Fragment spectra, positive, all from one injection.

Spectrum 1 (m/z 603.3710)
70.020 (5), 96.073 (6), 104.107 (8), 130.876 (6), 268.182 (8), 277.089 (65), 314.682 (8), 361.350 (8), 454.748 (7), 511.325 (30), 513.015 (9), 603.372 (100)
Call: Unknown. RT 6.1 min.

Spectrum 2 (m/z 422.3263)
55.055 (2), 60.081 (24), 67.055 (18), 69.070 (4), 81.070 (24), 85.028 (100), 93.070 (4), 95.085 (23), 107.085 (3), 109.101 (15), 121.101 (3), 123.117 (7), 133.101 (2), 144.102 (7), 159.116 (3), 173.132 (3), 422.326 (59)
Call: acylcarnitine; CAR 18:3; C25H43NO4; [M+H]+. RT 6.1 min.
Assigned peaks: 60.081: C3H10N+; 67.055: C5H7+; 81.070: C6H9+; 85.028: C4H5O2+; 93.070: C7H9+; 95.085: C7H11+; 109.101: C8H13+; 123.117: C9H15+; 144.102: C7H14NO2+; 422.326: C25H44NO4+ precursor

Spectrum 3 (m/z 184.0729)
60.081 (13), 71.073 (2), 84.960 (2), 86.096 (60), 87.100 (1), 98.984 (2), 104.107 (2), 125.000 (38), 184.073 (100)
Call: Composition C5H15NO4P+; not identified further. May be an in-source fragment. (p = 1.00). RT 6.2 min.
Assigned peaks: 60.081: C3H10N+; 86.096: C5H12N+ loss of H3PO4; 125.000: C2H6O4P+ loss of C3H9N; 184.073: C5H15NO4P+ precursor

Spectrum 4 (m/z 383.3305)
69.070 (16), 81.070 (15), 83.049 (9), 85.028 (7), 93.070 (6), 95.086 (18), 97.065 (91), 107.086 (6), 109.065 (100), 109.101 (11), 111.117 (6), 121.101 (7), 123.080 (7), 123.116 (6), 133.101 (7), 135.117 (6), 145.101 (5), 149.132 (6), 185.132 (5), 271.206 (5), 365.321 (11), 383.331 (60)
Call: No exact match. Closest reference: Brassicasterol, CC(C)C(C)C=CC(C)C1CCC2C3CC=C4CC(O)CCC4(C)C3CCC12C ([M+H]+ 399.3621), shifted by -16.0313 (-CH4). 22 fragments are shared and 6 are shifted. So [M+H]+ of C27H42O. The formula is firmer than the structure. RT 6.2 min.
Assigned peaks: 69.070: C5H9+; 81.070: C6H9+; 83.049: C5H7O+; 95.086: C7H11+; 97.065: C6H9O+; 107.086: C8H11+; 109.065: C7H9O+; 121.101: C9H13+; 123.080: C8H11O+; 123.116: C9H15+; 133.101: C10H13+; 135.117: C10H15+; 145.101: C11H13+; 149.132: C11H17+; 185.132: C14H17+; 365.321: C27H41+ loss of H2O; 383.331: C27H43O+ precursor

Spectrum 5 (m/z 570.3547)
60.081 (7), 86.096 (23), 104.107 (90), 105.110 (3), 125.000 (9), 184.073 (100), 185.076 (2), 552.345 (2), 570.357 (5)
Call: Lipid: LPC 22:5 (C30H52NO7P, [M+H]+). Double-bond position and branching are not determined. RT 6.2 min.
Assigned peaks: 60.081: C3H10N+; 86.096: C5H12N+; 104.107: C5H14NO+; 125.000: C2H6O4P+; 184.073: C5H15NO4P+; 570.357: C30H53NO7P+ precursor

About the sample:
Organism: Mus musculus
Mass spectrometer: Q Exactive
Treatment: MV
Method: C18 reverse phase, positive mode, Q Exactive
Material: stool
Time: necropsy
Extract: methanol-water (1:1)
Sleep: sleep deprivation
Latitude and longitude as deposited: 42.06 N, 87.67 W
Strain: C57BL/6N
Project: ONR Primary - Stool
Keywords: sleep, GNPS, ONR, Stool, Metabolomics
